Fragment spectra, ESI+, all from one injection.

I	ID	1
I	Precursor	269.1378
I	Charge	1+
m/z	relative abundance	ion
71.0490	1.4
121.0647	1.4
136.0614	6.4
137.0660	5.3
146.0728	2.2
151.0751	100.0	C9H11O2+
160.0880	1.8
177.0907	85.0	C11H13O2+ loss of C3H8O3
191.1063	13.4	C12H15O2+ loss of C2H6O3
219.1011	10.5	C13H15O3+ loss of CH6O2
Annotation: The ion is C14H21O5+. Confidence 0.99. Retention 6.8 min.

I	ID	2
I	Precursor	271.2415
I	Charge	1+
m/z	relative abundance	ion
81.0698	30.0	C6H9+
95.0854	42.6	C7H11+
107.0854	29.1	C8H11+
109.1011	47.6	C8H13+
119.0854	26.2	C9H11+
121.1010	37.9	C9H13+
147.1165	25.5	C11H15+
149.1322	32.1	C11H17+
161.1322	41.7	C12H17+
163.1478	31.5	C12H19+
175.1478	28.2	C13H19+ loss of C7H12
201.1633	23.2	C15H21+ loss of C5H10
215.1792	36.5	C16H23+ loss of C4H8
271.2415	100.0	C20H31+ precursor
Annotation: The ion is C20H31+. Confidence 1.00. Retention 7.2 min.

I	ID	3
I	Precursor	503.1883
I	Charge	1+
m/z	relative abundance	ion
159.0076	2.6
167.0316	1.9
185.0421	5.2	C6H10NaO5+
227.0520	24.0	C8H12NaO6+
233.1541	8.4	C15H21O2+
255.1349	100.0	C15H20NaO2+
271.0418	18.5	C9H12NaO8+
273.1465	2.6
417.1873	29.1	C21H30NaO7+ loss of C3H2O3
423.7084	2.0
440.9622	1.4
459.1983	22.8	C23H32NaO8+ loss of CO2
485.1764	2.9
503.1870	20.7	C24H32NaO10+ precursor
Annotation: C24H32NaO10+; most likely C24H32O10 as [M+Na]+. No structure assigned. Likely class: Prenol lipids. Confidence 0.99. Retention 7.4 min.

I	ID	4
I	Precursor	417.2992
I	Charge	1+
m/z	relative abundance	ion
71.0491	87.1	C4H7O+
81.0698	67.6	C6H9+
85.0283	100.0	C4H5O2+
95.0853	63.4	C7H11+
107.0852	54.2	C8H11+
109.1010	81.3	C8H13+
119.0853	72.6	C9H11+
121.1010	64.0	C9H13+
123.1166	40.0	C9H15+
135.1165	40.3	C10H15+
149.1321	42.4	C11H17+
159.1167	47.9	C12H15+
173.1323	40.5	C13H17+
269.2260	46.5	C20H29+
Annotation: The ion is C26H41O4+. Confidence 0.99. Retention 7.4 min.

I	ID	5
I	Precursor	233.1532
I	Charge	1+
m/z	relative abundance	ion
93.0699	18.8	C7H9+
107.0854	25.5	C8H11+
121.0647	93.1	C8H9O+
131.0854	58.8	C10H11+
135.0802	100.0	C9H11O+ loss of C6H10O
145.1009	47.3	C11H13+ loss of C4H8O2
155.0851	23.8	C12H11+ loss of C3H10O2
159.0803	63.6	C11H11O+ loss of C4H10O
173.0956	64.2	C12H13O+ loss of C3H8O
187.1480	17.5	C14H19+ loss of CH2O2
197.1328	16.4	C15H17+ loss of 2 H2O
205.1586	22.2	C14H21O+ loss of CO
215.1431	20.4	C15H19O+ loss of H2O
233.1533	45.9	C15H21O2+ precursor
Annotation: The ion is C15H21O2+. Confidence 1.00. Retention 7.7 min.

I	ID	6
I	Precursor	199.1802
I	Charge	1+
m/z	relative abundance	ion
72.0443	3.7
74.0963	100.0	C4H12N+
83.0854	4.4	C6H11+
100.0755	33.0	C5H10NO+ loss of C6H13N
106.9917	2.4
117.1021	2.3
125.0023	4.0
158.0026	1.8
199.1801	30.8	C11H23N2O+ precursor
Annotation: C11H23N2O+; most likely C11H22N2O as [M+H]+. No structure assigned. Likely class: Organic carbonic acids and derivatives. Confidence 0.96. Retention 8.0 min.
Chance of each structure for C11H22N2O [M+H]+: 3-cyclohexyl-1,1-diethylurea, CCN(CC)C(=O)NC1CCCCC1, p=0.20; not listed, p=0.80

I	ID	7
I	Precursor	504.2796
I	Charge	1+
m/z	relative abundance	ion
69.0334	14.9	C4H5O+
81.0697	22.7	C6H9+
85.0283	75.7	C4H5O2+
87.0075	18.4	C3H3O3+
97.0283	62.1	C5H5O2+
105.0182	65.9	C3H5O4+
109.0282	32.4	C6H5O2+
121.1009	15.5	C9H13+
127.0388	100.0	C6H7O3+
145.0493	55.8	C6H9O4+
159.0285	28.4	C6H7O5+
163.1478	32.0	C12H19+
203.1792	94.4	C15H23+
221.1896	53.7	C15H25O+
Annotation: C24H42NO10+; most likely C24H38O10 as [M+NH4]+. No structure assigned. Confidence 0.99. Retention 8.1 min.

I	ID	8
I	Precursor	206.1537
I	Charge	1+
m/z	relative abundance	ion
57.0701	40.8	C4H9+
85.0647	5.4	C5H9O+
102.0912	2.6
103.0541	1.0
105.0697	100.0	C8H9+
122.0962	79.6	C8H12N+ loss of C5H8O
206.1537	27.8	C13H20NO+ precursor
Annotation: C13H20NO+; most likely C13H19NO as [M+H]+. No structure assigned. Likely class: Fatty Acyls. Confidence 0.98. Retention 8.2 min.
Chance of each structure for C13H19NO [M+H]+: N-(2-phenylethyl)pentanamide, CCCCC(=O)NCCc1ccccc1, p=0.19; 3-methyl-n-(2-phenylethyl)butanamide, CC(C)CC(=O)NCCc1ccccc1, p=0.19; 2-Methylbutyric acid 2-phenylethylamide, CCC(C)C(=O)NCCc1ccccc1, p=0.03; not listed, p=0.59

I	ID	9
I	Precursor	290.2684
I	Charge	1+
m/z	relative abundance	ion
56.0496	4.2	C3H6N+
57.0700	2.5	C4H9+
58.0653	4.5	C3H8N+
71.0854	2.5	C5H11+
74.0599	9.6	C3H8NO+
85.1009	0.9
86.0597	1.6
88.0754	4.3	C4H10NO+
118.0860	4.3	C5H12NO2+
122.0809	12.7	C4H12NO3+
228.2326	0.7
242.2472	49.7	C15H32NO+ loss of CH4O2
272.2579	3.4	C16H34NO2+ loss of H2O
290.2682	100.0	C16H36NO3+ precursor
Annotation: C16H36NO3+; most likely C16H35NO3 as [M+H]+. No structure assigned. Likely class: Organonitrogen compounds. Confidence 0.90. Retention 8.4 min.
Chance of each structure for C16H35NO3 [M+H]+: N,N-bis(2-hydroxyethyl)dodecan-1-amine oxide, CCCCCCCCCCCC[N+]([O-])(CCO)CCO, p=0.49; not listed, p=0.51

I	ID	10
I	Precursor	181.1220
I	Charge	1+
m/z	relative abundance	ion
56.9649	1.3
81.0697	1.3	C6H9+
93.0697	2.0	C7H9+ loss of C4H8O2
95.0854	4.5	C7H11+ loss of C4H6O2
107.0853	5.8	C8H11+ loss of C3H6O2
121.1010	4.2	C9H13+ loss of C2H4O2
123.0799	1.2	C8H11O+ loss of C3H6O
125.0592	1.1	C7H9O2+ loss of C4H8
135.1166	13.7	C10H15+ loss of CH2O2
139.0751	2.9	C8H11O2+ loss of C3H6
140.0680	4.3
145.1009	3.0	C11H13+ loss of 2 H2O
163.1114	13.9	C11H15O+ loss of H2O
181.1219	100.0	C11H17O2+ precursor
Annotation: Dihydroactinidiolide, C11H16O2, [M+H]+, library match (level 2). SMILES CC1(C)CCCC2(C)OC(=O)C=C12. Belongs to Organoheterocyclic compounds > Benzofurans. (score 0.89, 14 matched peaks). Retention 8.4 min.

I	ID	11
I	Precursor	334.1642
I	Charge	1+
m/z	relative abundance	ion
138.0671	1.7
165.0543	2.0
191.0699	24.6	C11H11O3+
201.0905	1.8
215.0696	1.8
229.0854	11.6	C14H13O3+
230.0932	2.9
239.0697	4.3	C15H11O3+ loss of C3H13NO2
243.1009	4.2	C15H15O3+ loss of C3H9NO2
246.0883	5.0
257.0802	4.7	C15H13O4+ loss of C3H11NO
261.1115	23.9	C15H17O4+ loss of C3H7NO
271.0959	1.5
289.1063	100.0	C16H17O5+ loss of C2H7N
Annotation: The ion is C18H24NO5+. Confidence 0.99. Retention 8.5 min.

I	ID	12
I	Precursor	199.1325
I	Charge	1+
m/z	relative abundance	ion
95.0854	9.9	C7H11+
106.9917	13.8
107.0853	11.9	C8H11+ loss of C3H8O3
111.0439	100.0	C6H7O2+ loss of C5H12O
125.0023	34.3
125.0596	21.7	C7H9O2+ loss of C4H10O
125.0706	9.4
135.0802	13.1	C9H11O+ loss of C2H8O2
135.1166	22.8	C10H15+ loss of CH2O2 + H2O
145.1010	20.7	C11H13+ loss of 3 H2O
153.1022	9.5
158.0026	12.1
163.1114	24.8	C11H15O+ loss of 2 H2O
181.1219	37.0	C11H17O2+ loss of H2O
Annotation: C11H19O3+; most likely C11H18O3 as [M+H]+. No structure assigned. Confidence 0.95. Retention 8.5 min.

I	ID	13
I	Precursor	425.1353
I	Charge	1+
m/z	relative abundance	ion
57.0700	13.9	C4H9+
71.0856	8.2	C5H11+
85.1011	5.6	C6H13+
109.1013	4.2	C8H13+
112.9996	51.2	C3H6KO2+
117.1496	4.1
142.9280	3.6
159.0136	6.0
169.0255	100.0	C6H10KO3+
282.7220	4.5
313.2735	49.9
331.8295	4.0
357.8610	3.8
425.1367	20.1	C22H26KO6+ precursor
Annotation: C22H26KO6+; most likely C22H26O6 as [M+K]+. No structure assigned. Another ion of the same compound would help confirm this. Confidence 0.91. Retention 8.8 min.

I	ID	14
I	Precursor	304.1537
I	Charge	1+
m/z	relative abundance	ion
123.0440	1.1
135.0436	1.3
161.0594	13.5	C10H9O2+
171.0801	1.7
199.0750	4.3	C13H11O2+
203.1067	1.9
209.0592	2.7
213.0906	1.3
216.0777	2.8
227.0696	2.5
231.1011	29.6	C14H15O3+ loss of C3H7NO
241.0856	1.2
259.0959	100.0	C15H15O4+ loss of C2H7N
Annotation: The ion is C17H22NO4+. Confidence 0.99. Retention 9.1 min.

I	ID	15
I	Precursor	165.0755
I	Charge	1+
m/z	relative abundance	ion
57.0336	6.2	C3H5O+
61.0285	6.1	C2H5O2+
69.0335	100.0	C4H5O+ loss of C2H8O4
71.0491	4.9	C4H7O+ loss of C2H6O4
83.0491	38.9	C5H7O+ loss of CH6O4
85.0283	35.2	C4H5O2+ loss of C2H8O3
87.0441	4.3	C4H7O2+ loss of C2H6O3
99.0443	3.2
103.0389	21.1	C4H7O3+ loss of C2H6O2
111.0440	27.7	C6H7O2+ loss of 3 H2O
124.0392	5.4
129.0547	24.0	C6H9O3+ loss of 2 H2O
147.0443	11.4
147.0653	10.1	C6H11O4+ loss of H2O
Annotation: The ion is C6H13O5+. Likely class: Organooxygen compounds. Confidence 1.00. Retention 9.2 min.
Chance of each structure: Mannitol, OCC(O)C(O)C(O)C(O)CO as [M+H-H2O]+, p=0.30; 1,5-anhydro-glucitol, OCC1OCC(O)C(O)C1O as [M+H]+, p=0.08; 2-(hydroxymethyl)pentane-1,2,3,4,5-pentol, OCC(O)C(O)C(O)(CO)CO as [M+H-H2O]+, p=0.04; OCC(O)C(O)C(O)CC(O)O as [M+H-H2O]+ (in silico), p=0.03; not listed, p=0.55

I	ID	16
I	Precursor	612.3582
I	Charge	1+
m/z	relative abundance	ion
67.0542	2.0
83.0854	3.8
97.0283	15.3	C5H5O2+
99.0438	1.1
109.0282	1.0
109.1010	100.0	C8H13+
127.0387	8.1	C6H7O3+
127.1115	11.3	C8H15O+
145.0493	3.3
223.1324	15.6	C13H19O3+
271.1533	2.7
289.1638	4.8	C14H25O6+
Annotation: C28H54NO13+; most likely C28H50O13 as [M+NH4]+. No structure assigned. Likely class: Saccharolipids. Confidence 0.99. Retention 9.6 min.
Chance of each structure for C28H50O13 [M+NH4]+: CCCCCCCC(=O)OCC1OC(OC2(COC(=O)CCCCCCC)OC(CO)C(O)C2O)C(O)C(O)C1O, p=0.07; CCCCCCCC(=O)OCC1OC(OC2(CO)OC(COC(=O)CCCCCCC)C(O)C2O)C(O)C(O)C1O, p=0.07; CC(C)CCCCC(=O)OCC1OC(OC2(COC(=O)CCCCC(C)C)OC(CO)C(O)C2O)C(O)C(O)C1O (in silico), p=0.05; CCCCCCCC(=O)OCC1OC(OC2(CO)OC(CO)C(O)C2OC(=O)CCCCCCC)C(O)C(O)C1O, p=0.05; CC(C)CCCCC(=O)OCC1OC(OC2(CO)OC(COC(=O)CCCCC(C)C)C(O)C2O)C(O)C(O)C1O (in silico), p=0.04; not listed, p=0.72

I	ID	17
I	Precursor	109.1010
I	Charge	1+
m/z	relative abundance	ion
55.0543	3.9
67.0542	100.0	C5H7+ loss of C3H6
69.0699	3.8
69.9504	1.6
79.0541	3.5
81.0698	30.2	C6H9+ loss of C2H4
86.0062	10.9
107.0222	1.9
107.0856	3.3
109.1010	68.5	C8H13+ precursor
Annotation: The ion is C8H13+. Confidence 1.00. Retention 9.6 min.

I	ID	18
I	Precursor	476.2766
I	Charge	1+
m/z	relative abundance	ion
62.0602	80.9	C2H8NO+
67.0543	21.7	C5H7+
79.0541	15.4	C6H7+
81.0697	24.5	C6H9+
89.0596	57.5	C4H9O2+
93.0697	21.4	C7H9+
95.0855	32.7	C7H11+
119.0853	100.0	C9H11+
121.1012	22.0	C9H13+
133.0862	17.8	C6H13O3+
135.0802	34.8	C9H11O+
135.1162	11.2	C10H15+
304.2634	23.9	C20H34NO+
335.2572	98.5	C21H35O3+
Annotation: LPE 18:3, C23H42NO7P, [M+H]+; lysophosphatidylethanolamine by its class-specific fragments. The chain is known only by its carbons and double bonds. Retention 10.0 min.

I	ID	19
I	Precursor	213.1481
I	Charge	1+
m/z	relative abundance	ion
94.0650	44.7
95.0683	22.2
95.0853	11.2	C7H11+
107.0853	14.9	C8H11+
111.0439	100.0	C6H7O2+
119.0602	28.5
120.0637	31.6
125.0597	21.0	C7H9O2+ loss of C5H12O
135.0803	12.7	C9H11O+ loss of C3H10O2
135.1165	27.5	C10H15+ loss of C2H6O3
145.1010	20.4	C11H13+ loss of CH8O3
163.1115	34.0	C11H15O+ loss of CH6O2
181.1220	47.8	C11H17O2+ loss of CH4O
196.0948	21.0
Annotation: C12H21O3+; most likely C12H20O3 as [M+H]+. No structure assigned. Confidence 0.93. Retention 10.4 min.
Chance of each structure for C12H20O3 [M+H]+: 3-hexylidene-4-methoxy-5-methyloxolan-2-one, CCCCCC=C1C(=O)OC(C)C1OC, p=0.06; 3-hexan-2-yl-4-(methoxymethyl)-2H-furan-5-one, CCCCC(C)C1=C(COC)C(=O)OC1, p=0.04; 5-methoxy-3,4-dimethyl-5-pentylfuran-2-one, CCCCCC1(OC)OC(=O)C(C)=C1C, p=0.04; not listed, p=0.86

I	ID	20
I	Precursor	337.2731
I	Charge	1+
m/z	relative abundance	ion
55.0545	23.5	C4H7+
57.0337	26.4	C3H5O+
67.0542	68.7	C5H7+
69.0699	66.8	C5H9+
79.0541	18.2	C6H7+
81.0698	100.0	C6H9+
83.0854	44.9	C6H11+
93.0698	24.5	C7H9+
95.0854	86.5	C7H11+
97.1012	23.9	C7H13+
107.0856	18.2	C8H11+
109.1011	38.9	C8H13+
123.1166	21.6	C9H15+
337.2734	28.3	C21H37O3+ precursor
Annotation: The ion is C21H37O3+. Confidence 1.00. Retention 10.5 min.

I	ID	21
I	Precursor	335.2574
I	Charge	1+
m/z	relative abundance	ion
67.0542	66.8	C5H7+
69.0698	22.0	C5H9+
79.0542	24.0	C6H7+
81.0698	86.7	C6H9+
93.0697	38.1	C7H9+
95.0854	100.0	C7H11+
97.1010	20.0	C7H13+
107.0855	28.2	C8H11+
109.1011	40.2	C8H13+
121.1007	37.6	C9H13+
133.1009	20.6	C10H13+
135.1166	24.5	C10H15+
261.2209	25.8	C18H29O+ loss of C3H6O2
335.2582	40.8	C21H35O3+ precursor
Annotation: The ion is C21H35O3+. Confidence 1.00. Retention 10.5 min.

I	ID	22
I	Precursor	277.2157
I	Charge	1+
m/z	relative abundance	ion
67.0542	23.0	C5H7+
69.0698	16.7	C5H9+
79.0541	48.5	C6H7+
81.0698	31.6	C6H9+
83.0853	12.6	C6H11+
93.0698	92.9	C7H9+
95.0854	21.6	C7H11+
107.0853	59.4	C8H11+
109.1010	21.7	C8H13+
121.1010	58.2	C9H13+
133.1008	17.8	C10H13+
135.1165	100.0	C10H15+
149.1322	30.9	C11H17+
277.2157	20.3	C18H29O2+ precursor
Annotation: The ion is C18H29O2+. Confidence 1.00. Retention 10.5 min.

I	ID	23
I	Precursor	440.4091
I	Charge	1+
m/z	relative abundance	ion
57.0701	3.1
59.0493	4.7	C3H7O+
62.0601	15.7	C2H8NO+
85.0647	6.9	C5H9O+
89.0596	7.6
102.0911	9.8	C5H12NO+
123.1167	5.0	C9H15+
133.0858	3.7
184.1689	2.6
283.2625	41.2	C18H35O2+
300.2891	18.1	C18H38NO2+
340.3204	100.0	C21H42NO2+
353.2463	4.0
440.4091	37.5	C27H54NO3+ precursor
Annotation: C27H54NO3+; most likely C27H53NO3 as [M+H]+. No structure assigned. Likely class: Fatty Acyls. Confidence 0.97. Retention 10.6 min.
Chance of each structure for C27H53NO3 [M+H]+: CCCCCCCCCCCCCCCC(=O)OCCN1C(C)(C)CC(O)CC1(C)C (in silico), p=0.20; not listed, p=0.80

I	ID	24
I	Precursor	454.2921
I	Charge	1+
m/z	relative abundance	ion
57.0701	6.0	C4H9+
62.0601	13.2	C2H8NO+
71.0855	6.5	C5H11+
81.0699	2.2
83.0855	3.0
85.1011	4.8	C6H13+
89.0593	3.2
95.0854	4.3	C7H11+
97.1014	2.5
109.1012	2.9
155.0102	7.5	C3H8O5P+
239.2365	2.4
282.2787	10.6	C18H36NO+
313.2731	100.0	C19H37O3+
Annotation: Lipid: LPE 16:0 (C21H44NO7P, [M+H]+). Retention 10.6 min.

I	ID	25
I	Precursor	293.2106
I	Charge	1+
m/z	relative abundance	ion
67.0542	32.4	C5H7+
79.0541	53.4	C6H7+
81.0698	23.7	C6H9+
83.0490	23.9	C5H7O+
93.0698	42.0	C7H9+
97.1011	22.6	C7H13+
105.0697	27.3	C8H9+
107.0854	77.0	C8H11+
109.1012	22.0	C8H13+
119.0854	29.1	C9H11+
121.1012	22.9	C9H13+
125.0959	24.6	C8H13O+
133.1008	28.3	C10H13+
149.0959	100.0	C10H13O+
Annotation: The ion is C18H29O3+. May be an in-source fragment. Confidence 1.00. Retention 10.7 min.

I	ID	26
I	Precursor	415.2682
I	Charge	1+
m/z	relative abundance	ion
57.0700	4.5	C4H9+
67.0542	15.7	C5H7+
69.0334	4.7	C4H5O+
81.0334	5.5	C5H5O+
81.0697	2.0
83.0854	6.0	C6H11+
89.0594	2.0
97.0283	13.8	C5H5O2+
99.0437	1.7
109.0282	3.8
109.1010	100.0	C8H13+
127.0387	10.6	C6H7O3+
127.1116	2.3
271.1529	2.9
Annotation: The ion is C22H39O7+. Confidence 0.95. Retention 10.7 min.

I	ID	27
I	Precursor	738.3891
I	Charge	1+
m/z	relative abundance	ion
67.0543	6.3	C5H7+
81.0334	7.9	C5H5O+
97.0281	5.3	C5H5O2+
99.0439	3.8
109.0282	88.3	C6H5O2+
109.1010	52.9	C8H13+
127.0387	19.3	C6H7O3+
127.1112	3.3
169.0492	100.0	C8H9O4+
187.0598	3.1
211.0600	4.8	C10H11O5+
253.1429	7.6	C14H21O4+
271.1534	5.6	C14H23O5+
295.1543	5.0	C16H23O5+
Annotation: C34H60NO16+; most likely C34H56O16 as [M+NH4]+. No structure assigned. Likely class: Saccharolipids. Confidence 0.99. Retention 10.7 min.

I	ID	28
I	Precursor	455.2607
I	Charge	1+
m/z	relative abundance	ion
57.0701	4.3	C4H9+
71.0854	5.1	C5H11+
80.0543	6.7
85.1007	6.0	C6H13+
87.0438	6.1	C4H7O2+
88.0214	7.8
89.0596	96.6	C4H9O2+
90.0630	6.0
102.0675	5.9
133.0856	40.5	C6H13O3+
159.0219	3.9
177.1120	5.3	C8H17O4+
311.1455	7.2	C14H24NaO6+
455.2625	100.0	C22H40NaO8+ precursor
Annotation: C22H40NaO8+; most likely C22H40O8 as [M+Na]+. No structure assigned. Another ion of the same compound would help confirm this. Confidence 0.91. Retention 10.8 min.

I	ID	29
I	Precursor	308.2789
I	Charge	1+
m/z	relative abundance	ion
57.0701	18.2	C4H9+
71.0855	26.3	C5H11+
73.0646	1.1
83.0854	2.0
85.1011	25.6	C6H13+
89.0596	100.0
99.1168	2.6
107.0699	4.5	C4H11O3+
133.0857	19.0
151.0962	24.2	C6H15O4+
Annotation: C16H38NO4+; most likely C16H34O4 as [M+NH4]+. No structure assigned. Likely class: Organooxygen compounds. Confidence 0.96. Retention 10.8 min.
Chance of each structure for C16H34O4 [M+NH4]+: 2-[2-(2-decoxyethoxy)ethoxy]ethanol, CCCCCCCCCCOCCOCCOCCO, p=0.49; 2-[2-[2-(8-methylnonoxy)ethoxy]ethoxy]ethanol, CC(C)CCCCCCCOCCOCCOCCO, p=0.14; 2-[2-[2-(3-methylnonoxy)ethoxy]ethoxy]ethanol, CCCCCCC(C)CCOCCOCCOCCO, p=0.06; 2-[2-[2-(7-methylnonoxy)ethoxy]ethoxy]ethanol, CCC(C)CCCCCCOCCOCCOCCO, p=0.04; not listed, p=0.27

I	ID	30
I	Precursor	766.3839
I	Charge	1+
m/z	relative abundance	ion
57.0701	8.3	C4H9+
71.0855	20.5	C5H11+
85.1010	11.3	C6H13+
87.0440	13.8	C4H7O2+
89.0596	61.5	C4H9O2+
95.0854	27.3	C7H11+
109.0283	46.5	C6H5O2+
109.1011	24.2	C8H13+
121.0647	6.7	C8H9O+
127.0389	15.4	C6H7O3+
133.0857	28.0	C6H13O3+
169.0493	100.0	C8H9O4+
247.2053	15.5	C17H27O+
291.2310	12.3	C19H31O2+
Annotation: C35H60NO17+; most likely C35H56O17 as [M+NH4]+. No structure assigned. Confidence 0.93. Retention 10.8 min.

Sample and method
Organism: Nicotiana benthamiana
Acquired on: Q Exactive
Study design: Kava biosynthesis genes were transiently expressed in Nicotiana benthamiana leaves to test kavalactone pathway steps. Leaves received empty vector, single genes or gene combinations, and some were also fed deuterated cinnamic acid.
Genotype: transient expression of PmSPS1 and KOMT1
Title: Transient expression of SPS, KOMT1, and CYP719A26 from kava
Keywords: PmCYP719A26, kava
Repository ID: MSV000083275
